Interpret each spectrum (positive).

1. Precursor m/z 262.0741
(262.0727, 11) [precursor] | (234.0780, 1) | (216.0913, 1) | (216.0687, 20) [C9H14NO3S+ loss of CH2O2] | (216.0450, 1) | (214.0710, 2) | (186.0759, 3) | (168.0654, 24) [C8H10NO3+ loss of C2H6O2S] | (142.0499, 2) | (133.0317, 33) [C5H9O2S+] | (131.0339, 4) [C5H7O4+] | (130.0501, 7) [C5H8NO3+] | (105.0374, 1) | (104.0531, 100) [C4H10NS+] | (87.0267, 9) [C4H7S+] | (85.0288, 20) [C4H5O2+] | (75.0270, 1) | (61.0113, 38) [C2H5S+] | (56.0501, 45) [C3H6N+]
Annotation: Composition C10H16NO5S+; not identified further. Likely class: Carboxylic acids and derivatives. Confidence 0.99. Elutes at 91 s.
Candidates for C10H15NO5S [M+H]+, with the chance of each: 0.05 CSCCC(NC(=O)C1CCC(=O)O1)C(=O)O (in silico); 0.05 CSCCC(NC(=O)C1=COCCO1)C(=O)O; 0.04 CSCCC(NC(=O)CCC(=O)C=O)C(=O)O (in silico); 0.86 something else

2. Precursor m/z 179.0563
(179.0559, 100) [precursor] | (173.9915, 1) | (161.0956, 2) | (161.0443, 1) | (157.1972, 1) | (154.0609, 1) | (152.0453, 32) [C6H6N3O2+ loss of HCN] | (136.0497, 1) | (134.0341, 2) [C6H4N3O+ loss of CH3NO] | (133.0637, 1) | (126.0663, 8) | (122.0968, 2) | (119.0855, 1) | (110.0712, 3) | (108.0559, 2) [C5H6N3+ loss of C2HNO2] | (107.0242, 1) | (101.8859, 1) | (82.0292, 1) | (67.0294, 3) [C3H3N2+] | (59.0495, 3)
Annotation: C7H7N4O2+; most likely C7H6N4O2 as [M+H]+. No structure assigned. Likely class: Pteridines and derivatives. Confidence 0.95. Elutes at 92 s.
Candidates for C7H6N4O2 [M+H]+, with the chance of each: 0.17 6-methyl-1H-pteridine-2,4-dione, Cc1cnc2[nH]c(=O)[nH]c(=O)c2n1; 0.07 7-methyl-1H-pteridine-2,4-dione, Cc1cnc2c(=O)[nH]c(=O)[nH]c2n1; 0.76 something else

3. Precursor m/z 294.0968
(294.0971, 38) [precursor] | (248.1137, 2) | (248.0914, 96) [C13H14NO4+ loss of CH2O2] | (224.0883, 2) | (202.0861, 30) [C12H12NO2+ loss of C2H4O4] | (184.0754, 2) | (165.0545, 82) [C9H9O3+] | (147.0440, 53) [C9H7O2+] | (137.0792, 4) | (137.0594, 4) | (136.0757, 19) | (130.0499, 73) [C5H8NO3+] | (123.0441, 100) [C7H7O2+] | (121.0648, 3) | (119.0493, 51) [C8H7O+] | (107.0494, 2) | (103.0548, 2) | (102.0550, 3) | (95.0496, 7) | (91.0548, 5) | (85.0288, 6) | (84.0447, 5) [C4H6NO+]
Annotation: Level 3: related to the [M+H]+ ion of a known compound, O=C(O)C1CCCN1C(Cc1ccc(O)cc1)C(=O)O, with +O -H2 (+13.9793 Da). So [M+H]+ of C14H15NO6. Suggests CH2 oxidized to a carbonyl. The scaffold is a hypothesis. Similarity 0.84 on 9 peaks. Elutes at 101 s.

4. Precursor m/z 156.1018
(156.1019, 92) [precursor] | (142.0370, 16) | (138.0913, 60) [C8H12NO+ loss of H2O] | (132.9785, 12) | (124.0756, 17) [C7H10NO+ loss of CH4O] | (124.0273, 4) | (110.0966, 63) [C7H12N+ loss of CH2O2] | (110.0714, 7) | (100.1122, 5) [C6H14N+ loss of C2O2] | (96.0812, 9) [C6H10N+ loss of C2H4O2] | (96.0446, 8) [C5H6NO+ loss of C3H8O] | (95.0856, 6) [C7H11+ loss of CH3NO2] | (94.0655, 10) [C6H8N+ loss of C2H6O2] | (93.0702, 7) [C7H9+ loss of CH5NO2] | (85.0289, 39) [C4H5O2+ loss of C4H9N] | (84.0447, 10) [C4H6NO+ loss of C4H8O] | (83.0245, 9) | (82.0653, 5) [C5H8N+ loss of C3H6O2] | (72.0813, 100) [C4H10N+ loss of C4H4O2] | (70.0655, 5) [C4H8N+ loss of C4H6O2] | (68.0500, 15) [C4H6N+ loss of C4H8O2] | (55.0549, 17) [C4H7+]
Annotation: Composition C8H14NO2+; not identified further. Confidence 0.99. Elutes at 79 s.

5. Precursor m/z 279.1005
(279.1005, 3) [precursor] | (262.0738, 6) [C10H16NO5S+ loss of NH3] | (261.0906, 1) [C10H17N2O4S+ loss of H2O] | (216.0686, 10) [C9H14NO3S+ loss of CH5NO2] | (170.0632, 4) [C8H12NOS+] | (168.0653, 13) [C8H10NO3+] | (150.0581, 74) [C5H12NO2S+] | (133.0316, 79) [C5H9O2S+] | (131.0161, 2) [C5H7O2S+] | (130.0498, 21) [C5H8NO3+] | (122.0601, 4) [C7H8NO+] | (104.0530, 100) [C4H10NS+] | (102.0552, 13) [C4H8NO2+] | (87.0267, 4) [C4H7S+] | (86.0605, 2) [C4H8NO+] | (85.0287, 2) [C4H5O2+] | (84.0448, 73) [C4H6NO+] | (74.0605, 2) [C3H8NO+] | (61.0112, 11) [C2H5S+] | (56.0501, 33) [C3H6N+]
Annotation: Neutral formula C10H18N2O5S ([M+H]+); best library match gamma-Glutamylmethionine, SMILES CSCCC(N=C(O)CCC(N)C(=O)O)C(=O)O. (Organic acids and derivatives > Carboxylic acids and derivatives). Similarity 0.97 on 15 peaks. Elutes at 85 s.

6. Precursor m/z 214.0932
(214.0932, 45) [precursor] | (197.0668, 2) | (182.0672, 9) [C6H8N5O2+ loss of CH4O] | (170.0813, 1) | (169.0722, 2) | (168.0654, 1) | (154.0722, 100) [C5H8N5O+ loss of C2H4O2] | (141.0644, 15) | (137.0458, 5) [C5H5N4O+ loss of C2H7NO2] | (127.0615, 1) | (127.0502, 1) | (126.0775, 6) | (125.0459, 12) [C4H5N4O+ loss of C3H7NO2] | (113.0459, 2) | (98.0353, 3) | (97.0514, 1) | (90.0554, 7) [C3H8NO2+] | (86.0354, 3) | (69.0454, 1)
Annotation: C7H12N5O3+; most likely C7H11N5O3 as [M+H]+. No structure assigned. Likely class: Carboxylic acids and derivatives. Confidence 1.00. Elutes at 79 s.
Candidates for C7H11N5O3 [M+H]+, with the chance of each: 0.18 COC(=O)CNc1nc(N)[nH]c(=O)c1N (in silico); 0.82 something else

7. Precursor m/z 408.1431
(279.1005, 15) [C10H19N2O5S+] | (262.0737, 11) [C10H16NO5S+] | (261.0889, 2) | (259.0927, 3) | (242.0649, 2) | (241.0820, 6) [C10H13N2O5+] | (216.0688, 19) [C9H14NO3S+] | (196.0603, 3) | (195.0763, 3) | (170.0629, 5) [C8H12NOS+] | (168.0654, 22) [C8H10NO3+] | (150.0582, 100) [C5H12NO2S+] | (133.0318, 61) [C5H9O2S+] | (131.0158, 4) [C5H7O2S+] | (130.0498, 25) [C5H8NO3+] | (122.0602, 7) [C7H8NO+] | (104.0531, 73) [C4H10NS+] | (102.0553, 14) [C4H8NO2+] | (86.0604, 3) | (84.0448, 43) [C4H6NO+] | (61.0111, 6) [C2H5S+] | (56.0502, 18) [C3H6N+]
Annotation: C15H26N3O8S+; most likely C15H25N3O8S as [M+H]+. No structure assigned. Confidence 0.98. Elutes at 108 s.
Candidates for C15H25N3O8S [M+H]+, with the chance of each: 0.23 gamma-Glutamyl-gamma-glutamyl-methionine, CSCCC(NC(=O)CCC(NC(=O)CCC(N)C(=O)O)C(=O)O)C(=O)O; 0.03 CSCCC(NC(=O)CCC(N)C(=O)NC(CCC(=O)O)C(=O)O)C(=O)O (in silico); 0.74 something else

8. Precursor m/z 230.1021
(230.1020, 22) [precursor] | (184.0967, 100) [C9H14NO3+ loss of CH2O2] | (156.1020, 1) | (130.0499, 6) [C5H8NO3+] | (102.0552, 1) | (101.0600, 4) | (85.0288, 3) | (84.0449, 3) | (83.0496, 2) | (73.0653, 2) | (72.0813, 13) [C4H10N+] | (59.0498, 4) | (57.0341, 1) | (55.0549, 6) [C4H7+]
Annotation: Composition C10H16NO5+; not identified further. Likely class: Carboxylic acids and derivatives. Confidence 1.00. Elutes at 80 s.

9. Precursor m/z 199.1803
(199.1804, 23) [precursor] | (194.9433, 4) | (167.0462, 2) | (166.9970, 2) | (100.0759, 26) [C5H10NO+ loss of C6H13N] | (97.9882, 3) | (83.0857, 8) [C6H11+] | (74.0969, 100) [C4H12N+] | (72.0449, 3) | (69.0703, 3) | (55.0548, 2)
Annotation: C11H23N2O+; most likely C11H22N2O as [M+H]+. No structure assigned. Likely class: Organic carbonic acids and derivatives. Confidence 0.96. Elutes at 110 s.
Candidates for C11H22N2O [M+H]+, with the chance of each: 0.20 3-cyclohexyl-1,1-diethylurea, CCN(CC)C(=O)NC1CCCCC1; 0.80 something else

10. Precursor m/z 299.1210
(299.1177, 24) | (285.0292, 8) | (283.0305, 15) | (281.1100, 15) [C11H18N2NaO5+ loss of H2O] | (281.0516, 4) | (268.9973, 5) | (266.9979, 4) | (263.0993, 7) | (254.0990, 13) | (224.1604, 5) | (206.0487, 3) | (170.0785, 100) [C6H13NNaO3+] | (170.0424, 15) [C5H9NNaO4+] | (152.0320, 32) [C5H7NNaO3+] | (136.0620, 21) | (124.0732, 8) [C5H11NNaO+] | (91.0572, 3) | (84.0443, 3) | (70.0657, 4) [C4H8N+]
Annotation: C11H20N2NaO6+; most likely C11H20N2O6 as [M+Na]+. No structure assigned. Likely class: Carboxylic acids and derivatives. Confidence 0.98. Elutes at 78 s.

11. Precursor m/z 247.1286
(247.1285, 5) [precursor] | (230.1019, 11) [C10H16NO5+ loss of NH3] | (184.0966, 26) [C9H14NO3+ loss of CH5NO2] | (156.1017, 6) [C8H14NO2+ loss of C2H5NO3] | (130.0498, 16) [C5H8NO3+] | (118.0863, 50) [C5H12NO2+] | (102.0552, 2) | (84.0448, 54) [C4H6NO+] | (72.0813, 100) [C4H10N+] | (56.0501, 1) | (55.0549, 3)
Annotation: Composition C10H19N2O5+; not identified further. Likely class: Carboxylic acids and derivatives. Confidence 1.00. Elutes at 77 s.

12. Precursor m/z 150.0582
(150.0582, 7) [precursor] | (133.0317, 51) [C5H9O2S+ loss of NH3] | (105.0373, 2) [C4H9OS+ loss of CH3NO] | (104.0530, 83) [C4H10NS+ loss of CH2O2] | (102.0552, 25) [C4H8NO2+ loss of CH4S] | (87.0267, 11) [C4H7S+ loss of CH5NO2] | (85.0289, 3) [C4H5O2+ loss of CH7NS] | (84.0448, 3) [C4H6NO+ loss of CH6OS] | (74.0605, 7) [C3H8NO+ loss of C2H4OS] | (74.0242, 5) [C2H4NO2+ loss of C3H8S] | (61.0113, 44) [C2H5S+ loss of C3H7NO2] | (56.0501, 100) [C3H6N+ loss of C2H6O2S]
Annotation: Putatively Methionine (C5H11NO2S, [M+H]+): CSCCC(N)C(=O)O. (Organic acids and derivatives / Carboxylic acids and derivatives). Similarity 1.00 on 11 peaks. Elutes at 85 s.

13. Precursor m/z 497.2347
(480.4565, 3) | (420.8815, 4) | (414.4685, 3) | (303.3242, 6) | (284.7510, 4) | (283.1333, 4) | (258.1444, 7) [C11H20N3O4+] | (240.0977, 16) [C10H14N3O4+] | (218.7977, 15) | (212.1023, 5) [C9H14N3O3+] | (187.1076, 100) [C8H15N2O3+] | (169.0947, 4) | (157.1048, 4) | (156.1021, 7) [C8H14NO2+] | (141.1024, 5) [C7H13N2O+] | (129.0657, 14) [C5H9N2O2+] | (124.8750, 4) | (84.0448, 13) [C4H6NO+] | (70.0656, 84) [C4H8N+] | (66.0287, 3)
Annotation: C21H33N6O8+; most likely C21H32N6O8 as [M+H]+. No structure assigned. Likely class: Polypeptides. Confidence 0.97. Elutes at 103 s.
Candidates for C21H32N6O8 [M+H]+, with the chance of each: 0.22 CC(NC(=O)C1CCCN1C(=O)C(C)NC(=O)C(CCC(N)=O)NC(=O)C1CCC(=O)N1)C(=O)O (in silico); 0.78 something else

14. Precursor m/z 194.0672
(194.0670, 100) [precursor] | (188.9241, 1) | (179.0434, 1) | (177.0406, 8) [C7H5N4O2+ loss of NH3] | (176.0565, 1) | (167.0562, 18) [C6H7N4O2+ loss of HCN] | (166.0722, 4) [C6H8N5O+ loss of CO] | (149.0456, 2) [C6H5N4O+ loss of CH3NO] | (135.0441, 1) | (124.0502, 1) [C5H6N3O+ loss of C2H2N2O] | (122.0350, 3) [C5H4N3O+ loss of C2H4N2O]
Annotation: C7H8N5O2+; most likely C7H7N5O2 as [M+H]+. No structure assigned. Likely class: Pteridines and derivatives. Confidence 1.00. Elutes at 93 s.
Candidates for C7H7N5O2 [M+H]+, with the chance of each: 0.43 6-(hydroxymethyl)-2-imino-1H-pteridin-4-ol, N=c1nc(O)c2nc(CO)cnc2[nH]1; 0.08 2-amino-3-methyl-5H-pteridine-4,6-dione, Cn1c(N)nc2ncc(=O)[nH]c2c1=O; 0.05 2-amino-7-methyl-3,5-dihydropteridine-4,6-dione, Cc1nc2[nH]c(=N)nc(O)c2[nH]c1=O; 0.03 2-amino-3-methyl-8H-pteridine-4,7-dione, Cn1c(N)nc2[nH]c(=O)cnc2c1=O; 0.41 something else

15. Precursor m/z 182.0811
(182.0825, 4) [precursor] | (165.0545, 33) [C9H9O3+ loss of NH3] | (154.0731, 2) | (147.0439, 20) [C9H7O2+ loss of H2O + NH3] | (141.0293, 2) | (140.0453, 5) | (139.9817, 3) | (136.0756, 100) [C8H10NO+ loss of CH2O2] | (123.0441, 47) [C7H7O2+ loss of C2H5NO] | (121.0646, 1) | (119.0492, 29) [C8H7O+ loss of CH5NO2] | (116.9661, 2) | (103.0543, 1) | (95.0495, 4) [C6H7O+ loss of C3H5NO2] | (91.0546, 10) [C7H7+ loss of C2H5NO3]
Annotation: Tyrosine, C9H11NO3, [M+H]+, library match (level 2). SMILES c1(O)ccc(CC(N)C(=O)O)cc1. (Organic acids and derivatives > Carboxylic acids and derivatives). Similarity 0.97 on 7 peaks. Elutes at 105 s.

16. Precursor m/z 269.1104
(269.1104, 52) [precursor] | (252.0829, 6) | (251.0999, 35) [C10H16N2NaO4+ loss of H2O] | (233.0896, 12) | (224.0893, 14) [C9H15NNaO4+ loss of CH3NO] | (206.0795, 2) | (170.0422, 24) [C5H9NNaO4+ loss of C5H9NO] | (153.0149, 5) | (152.0317, 100) [C5H7NNaO3+] | (140.0681, 55) [C5H11NNaO2+] | (137.0662, 26) | (137.0450, 8) [C4H9O5+] | (136.0616, 33) | (89.8931, 2) | (73.0469, 2)
Annotation: C10H18N2NaO5+; most likely C10H18N2O5 as [M+Na]+. No structure assigned. Likely class: Carboxylic acids and derivatives. Confidence 0.98. Elutes at 83 s.
Candidates for C10H18N2O5 [M+Na]+, with the chance of each: 0.09 gamma-glutamylvaline, CC(C)C(NC(=O)CCC(N)C(=O)O)C(=O)O; 0.07 CC(C)C(N)C(=O)OC(=O)CCC(N)C(=O)O; 0.84 something else

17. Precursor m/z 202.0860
(202.0867, 100) [precursor] | (200.0708, 19) | (184.0760, 6) [C12H10NO+ loss of H2O] | (174.0900, 2) | (159.0813, 3) [C11H11O+ loss of HNCO] | (159.0678, 4) [C10H9NO+•] | (158.0605, 4) [C10H8NO+ loss of C2H4O] | (146.0597, 11) [C9H8NO+ loss of C3H4O] | (102.9182, 2) | (62.9273, 2) | (54.9371, 1)
Annotation: The ion is best explained as C12H12NO2+. Elutes at 104 s.

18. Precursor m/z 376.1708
(267.1337, 2) | (259.0931, 2) | (247.1286, 22) [C10H19N2O5+] | (242.0662, 3) | (241.0813, 4) [C10H13N2O5+] | (230.1021, 19) [C10H16NO5+] | (229.1182, 3) | (216.8672, 2) | (216.8411, 2) | (201.1233, 2) | (196.0604, 2) | (195.0762, 3) | (184.0967, 43) [C9H14NO3+] | (168.0652, 5) [C8H10NO3+] | (156.1017, 9) [C8H14NO2+] | (148.0602, 1) | (130.0499, 23) [C5H8NO3+] | (118.0864, 83) [C5H12NO2+] | (102.0552, 7) [C4H8NO2+] | (84.0448, 40) [C4H6NO+] | (72.0813, 100) [C4H10N+] | (55.0548, 3)
Annotation: C15H26N3O8+; most likely C15H25N3O8 as [M+H]+. No structure assigned. Likely class: Carboxylic acids and derivatives. Confidence 0.99. Elutes at 100 s.
Candidates for C15H25N3O8 [M+H]+, with the chance of each: 0.19 CC(C)C(NC(=O)CCC(NC(=O)CCC(N)C(=O)O)C(=O)O)C(=O)O (in silico); 0.81 something else

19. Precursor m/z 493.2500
(247.1288, 72) [C10H19N2O5+] | (230.1021, 23) [C10H16NO5+] | (184.0968, 25) [C9H14NO3+] | (130.0501, 20) [C5H8NO3+] | (121.1553, 3) | (118.0864, 100) [C5H12NO2+] | (113.0241, 4) | (84.0450, 28) [C4H6NO+] | (80.1072, 3) | (72.0813, 86) [C4H10N+] | (67.1009, 3)
Annotation: Composition C20H37N4O10+; not identified further. Confidence 0.98. Elutes at 80 s.

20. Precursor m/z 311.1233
(311.1242, 2) [precursor] | (294.0964, 7) | (248.0914, 9) [C13H14NO4+ loss of CH5NO2] | (202.0861, 16) [C12H12NO2+] | (182.0810, 44) [C9H12NO3+] | (165.0545, 98) [C9H9O3+] | (147.0438, 19) [C9H7O2+] | (136.0756, 100) [C8H10NO+ tyrosine immonium] | (130.0499, 16) [C5H8NO3+] | (123.0441, 30) [C7H7O2+] | (119.0493, 15) [C8H7O+] | (102.0553, 1) | (95.0497, 1) [C6H7O+] | (91.0547, 2) [C7H7+ benzyl/tropylium] | (84.0448, 46) [C4H6NO+]
Annotation: Putatively Glutamyltyrosine (C14H18N2O6, [M+H]+): C(=O)(CCC(N)C(=O)O)NC(Cc1ccc(O)cc1)C(=O)O. Belongs to Organic acids and derivatives > Carboxylic acids and derivatives. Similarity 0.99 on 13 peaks. Elutes at 105 s.

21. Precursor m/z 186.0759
(186.0755, 10) [precursor] | (168.0657, 9) [C8H10NO3+ loss of H2O] | (144.0655, 37) [C6H10NO3+ loss of C2H2O] | (140.0702, 2) | (138.0549, 100) [C7H8NO2+ loss of CH4O2] | (129.1402, 1) | (127.0390, 4) | (126.0549, 27) [C6H8NO2+ loss of C2H4O2] | (124.0391, 2) | (114.0552, 2) | (109.0286, 7) [C6H5O2+ loss of C2H7NO2] | (108.0439, 1) | (98.0603, 15) [C5H8NO+ loss of C3H4O3] | (97.0287, 5) [C5H5O2+ loss of C3H7NO2] | (96.0446, 15) [C5H6NO+ loss of C3H6O3] | (84.0445, 6) [C4H6NO+] | (81.0341, 4) [C5H5O+] | (80.0501, 2) | (69.0342, 3) | (61.0289, 1) | (60.0450, 2) | (56.0501, 3)
Annotation: Composition C8H12NO4+; not identified further. Confidence 1.00. Elutes at 93 s.

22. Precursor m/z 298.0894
(298.0894, 100) [precursor] | (284.0306, 10) | (267.9974, 3) | (226.0682, 57) [C8H13NNaO5+ loss of C3H4O2] | (222.9763, 5) | (208.0581, 16) [C8H11NNaO4+ loss of C3H6O3] | (166.0719, 3) [C5H12NO5+] | (160.8058, 2) | (152.0565, 10) | (113.0205, 7) [C3H6NaO3+] | (91.0571, 3) | (83.0105, 10) [C2H4NaO2+] | (75.0270, 3) | (70.0652, 3) [C4H8N+]
Annotation: C11H17NNaO7+; most likely C11H17NO7 as [M+Na]+. No structure assigned. Confidence 0.95. Elutes at 93 s.
Candidates for C11H17NO7 [M+Na]+, with the chance of each: 0.48 CC(O)=NC1C2OCC(O2)C(O)C1OC(C)C(=O)O; 0.05 CC(=O)NC1C2COC(O2)C(O)C1OC(C)C(=O)O; 0.47 something else

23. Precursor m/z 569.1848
(323.0331, 6) | (303.3180, 11) | (247.1281, 83) | (230.1018, 24) | (217.2427, 36) | (184.0971, 28) [C9H14NO3+] | (153.0401, 14) [C5H5N4O2+] | (130.0502, 19) [C5H8NO3+] | (118.0866, 100) [C5H12NO2+] | (84.0449, 34) [C4H6NO+] | (72.0813, 91) [C4H10N+]
Annotation: Ion C26H24F3N8O4+; neutral C26H23F3N8O4, RDBE 18; structure open. Elutes at 80 s.

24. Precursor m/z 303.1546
(278.7248, 5) | (230.1024, 18) [C10H16NO5+ loss of C3H7NO] | (218.2631, 4) | (218.2453, 22) | (186.0760, 19) [C8H12NO4+] | (184.0965, 41) [C9H14NO3+] | (140.0705, 100) [C7H10NO2+] | (123.1130, 4) | (118.0866, 23) [C5H12NO2+] | (112.0759, 22) [C6H10NO+] | (110.0715, 5) | (72.0812, 52) [C4H10N+]
Annotation: C13H23N2O6+; most likely C13H22N2O6 as [M+H]+. No structure assigned. Likely class: Carboxylic acids and derivatives. Confidence 0.90. Elutes at 99 s.

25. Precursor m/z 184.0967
(184.0966, 35) [precursor] | (156.1017, 100) [C8H14NO2+ loss of CO] | (138.0912, 61) [C8H12NO+ loss of CH2O2] | (130.0499, 5) [C5H8NO3+ loss of C4H6] | (110.0966, 32) [C7H12N+ loss of C2H2O3] | (102.0553, 1) | (98.0605, 2) | (96.0447, 4) | (95.0858, 2) | (94.0655, 5) [C6H8N+ loss of C3H6O3] | (93.0703, 2) | (85.0288, 16) [C4H5O2+ loss of C5H9NO] | (84.0448, 27) [C4H6NO+] | (83.0371, 1) | (82.0655, 1) | (73.0653, 2) | (72.0813, 64) [C4H10N+] | (70.0656, 1) | (68.0500, 5) [C4H6N+] | (59.0498, 3) | (57.0341, 1) | (55.0549, 14) [C4H7+]
Annotation: Composition C9H14NO3+; not identified further. Likely class: Carboxylic acids and derivatives. May be an in-source fragment. Confidence 1.00. Elutes at 81 s.

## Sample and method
Source: Synechococcus elongatus
Instrument: Q Exactive HF
Preparation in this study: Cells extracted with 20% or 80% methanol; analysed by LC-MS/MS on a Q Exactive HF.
Genotype: cutA knockout
Strain: PCC 7942
Extract: 20% methanol
Study: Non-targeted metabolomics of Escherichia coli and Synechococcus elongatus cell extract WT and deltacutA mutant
